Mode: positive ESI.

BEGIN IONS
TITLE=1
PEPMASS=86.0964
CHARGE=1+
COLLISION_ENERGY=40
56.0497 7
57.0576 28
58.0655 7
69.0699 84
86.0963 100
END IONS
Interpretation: Composition C5H12N+; not identified further. May be an in-source fragment. Estimated probability 1.00. RT = 15.6 min.
Annotated peaks: 86.0963 = C5H12N+ (precursor); 69.0699 = C5H9+ loss of NH3; 58.0655 = C3H8N+ loss of C2H4; 56.0497 = C3H6N+ loss of C2H6

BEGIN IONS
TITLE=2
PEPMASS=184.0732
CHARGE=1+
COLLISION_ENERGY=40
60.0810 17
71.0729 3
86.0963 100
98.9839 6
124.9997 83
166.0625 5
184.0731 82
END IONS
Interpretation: Composition C5H15NO4P+; not identified further. Estimated probability 1.00. RT = 15.6 min.
Annotated peaks: 184.0731 = C5H15NO4P+ (precursor); 166.0625 = C5H13NO3P+ loss of H2O; 124.9997 = C2H6O4P+ loss of C3H9N; 98.9839 = H4O4P+ loss of C5H11N; 86.0963 = C5H12N+ loss of H3PO4; 60.0810 = C3H10N+

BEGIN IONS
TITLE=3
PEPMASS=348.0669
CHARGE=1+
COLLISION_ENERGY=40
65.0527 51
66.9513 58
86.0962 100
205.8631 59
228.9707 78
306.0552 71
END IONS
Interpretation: Unassigned. RT = 15.6 min

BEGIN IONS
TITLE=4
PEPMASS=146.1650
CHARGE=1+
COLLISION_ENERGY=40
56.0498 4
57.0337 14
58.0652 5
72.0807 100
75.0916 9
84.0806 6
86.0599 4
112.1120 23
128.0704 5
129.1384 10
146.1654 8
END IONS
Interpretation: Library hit: spermidine; C7H19N3; [M+H]+; NCCCCNCCCN. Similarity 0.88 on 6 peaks. RT = 15.7 min.
Annotated peaks: 146.1654 = C7H20N3+ (precursor); 129.1384 = C7H17N2+ loss of NH3; 75.0916 = C3H11N2+ loss of C4H9N; 72.0807 = C4H10N+ (piece *CCCCN); 58.0652 = C3H8N+ loss of C4H12N2

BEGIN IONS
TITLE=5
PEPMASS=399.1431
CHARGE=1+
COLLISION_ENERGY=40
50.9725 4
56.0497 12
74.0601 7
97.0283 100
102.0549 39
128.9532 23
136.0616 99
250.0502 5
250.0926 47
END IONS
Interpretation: S-adenosyl-L-methionine, C15H22N6O5S, [M+H]+, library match (level 2). SMILES C[S+](CCC(N)C(=O)[O-])CC1OC(n2cnc3c(N)ncnc32)C(O)C1O Isomers are not excluded. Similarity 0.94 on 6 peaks. RT = 15.7 min.
Annotated peaks: 250.0926 = C10H12N5O3+ (piece *CC1OC(n2cnc3c(N)ncnc32)C(O)C1O); 136.0616 = C5H6N5+ protonated adenine; 102.0549 = C4H8NO2+; 97.0283 = C5H5O2+; 74.0601 = C3H8NO+; 56.0497 = C3H6N+

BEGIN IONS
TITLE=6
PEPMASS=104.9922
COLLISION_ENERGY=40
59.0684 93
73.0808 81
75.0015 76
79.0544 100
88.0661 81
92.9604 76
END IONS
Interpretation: Unknown. RT = 15.7 min

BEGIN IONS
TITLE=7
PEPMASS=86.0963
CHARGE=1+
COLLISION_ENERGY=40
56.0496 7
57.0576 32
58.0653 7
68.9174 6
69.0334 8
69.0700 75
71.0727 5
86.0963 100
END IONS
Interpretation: Composition C5H12N+; not identified further. Estimated probability 1.00. RT = 15.8 min.
Annotated peaks: 86.0963 = C5H12N+ (precursor); 69.0700 = C5H9+ loss of NH3; 58.0653 = C3H8N+ loss of C2H4; 56.0496 = C3H6N+ loss of C2H6

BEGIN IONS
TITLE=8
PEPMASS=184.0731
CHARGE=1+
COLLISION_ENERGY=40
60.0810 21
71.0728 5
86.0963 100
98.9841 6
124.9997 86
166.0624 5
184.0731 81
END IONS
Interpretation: Composition C5H15NO4P+; not identified further. Estimated probability 1.00. RT = 15.8 min.
Annotated peaks: 184.0731 = C5H15NO4P+ (precursor); 166.0624 = C5H13NO3P+ loss of H2O; 124.9997 = C2H6O4P+ loss of C3H9N; 98.9841 = H4O4P+ loss of C5H11N; 86.0963 = C5H12N+ loss of H3PO4; 60.0810 = C3H10N+

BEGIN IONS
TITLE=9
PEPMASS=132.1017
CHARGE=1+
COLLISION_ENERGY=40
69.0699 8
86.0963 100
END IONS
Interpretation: Likely formula C6H13NO2 ([M+H]+, ion C6H14NO2+). Estimated probability 0.99. RT = 15.9 min.
Annotated peaks: 86.0963 = C5H12N+ loss of CH2O2; 69.0699 = C5H9+ loss of CH5NO2
Chance of each structure for C6H13NO2 [M+H]+: 23% Isoleucine, CCC(C)C(N)C(=O)O; 12% Leucine, CC(C)CC(N)C(=O)O; 4% Norleucine, CCCCC(N)C(=O)O; 61% not listed

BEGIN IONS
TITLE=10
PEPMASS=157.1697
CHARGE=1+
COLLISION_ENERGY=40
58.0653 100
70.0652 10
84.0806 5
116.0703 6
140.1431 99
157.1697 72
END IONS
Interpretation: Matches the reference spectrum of 4-Amino-2,2,6,6-tetramethylpyridine. Formula C9H20N2, ion [M+H]+, structure CC1(C)CC(N)CC(C)(C)N1. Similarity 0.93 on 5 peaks. RT = 15.9 min.
Annotated peaks: 157.1697 = C9H21N2+ (precursor); 140.1431 = C9H18N+ loss of NH3; 84.0806 = C5H10N+ tetrahydropyridinium (piperidine type); 58.0653 = C3H8N+ loss of C6H13N

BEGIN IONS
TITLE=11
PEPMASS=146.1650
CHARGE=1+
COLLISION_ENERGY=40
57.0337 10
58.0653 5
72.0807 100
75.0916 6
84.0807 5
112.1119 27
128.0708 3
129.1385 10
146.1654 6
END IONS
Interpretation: Putatively spermidine (C7H19N3, [M+H]+): NCCCCNCCCN. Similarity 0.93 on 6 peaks. RT = 15.9 min.
Annotated peaks: 146.1654 = C7H20N3+ (precursor); 129.1385 = C7H17N2+ loss of NH3; 75.0916 = C3H11N2+ loss of C4H9N; 72.0807 = C4H10N+ (piece *CCCCN); 58.0653 = C3H8N+ loss of C4H12N2

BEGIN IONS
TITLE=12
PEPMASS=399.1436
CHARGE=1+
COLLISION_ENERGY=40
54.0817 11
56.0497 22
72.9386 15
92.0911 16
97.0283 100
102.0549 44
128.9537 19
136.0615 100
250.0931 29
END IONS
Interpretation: Putatively S-adenosyl-L-methionine (C15H22N6O5S, [M+H]+): C[S+](CCC(N)C(=O)[O-])CC1OC(n2cnc3c(N)ncnc32)C(O)C1O Stereochemistry is not determined. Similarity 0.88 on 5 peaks. RT = 16.0 min.
Annotated peaks: 250.0931 = C10H12N5O3+ (piece *CC1OC(n2cnc3c(N)ncnc32)C(O)C1O); 136.0615 = C5H6N5+ protonated adenine; 102.0549 = C4H8NO2+; 97.0283 = C5H5O2+; 56.0497 = C3H6N+

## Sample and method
Source: Mus musculus
MS platform: Thermo Q Exactive Orbitrap
Preparation in this study: Organoids washed in PBS, flash-frozen; extracted with 80% methanol and freeze-thaw, speedvac dried, resuspended in 80% acetonitrile; HILIC (XBridge BEH Amide) Q Exactive Orbitrap, polarity switching, m/z 60-900, data-dependent MS2.
Extract: 80% methanol
Treatment: none (no isotopic labeling)
Strain: Rx-GFP knock-in EB5 embryonic stem cell line
Material: embryonic stem cell derived eye organoids
Genotype: wild type
Project: Natural abundance of isotopic metabolite detection in mouse eye orgnaoids.
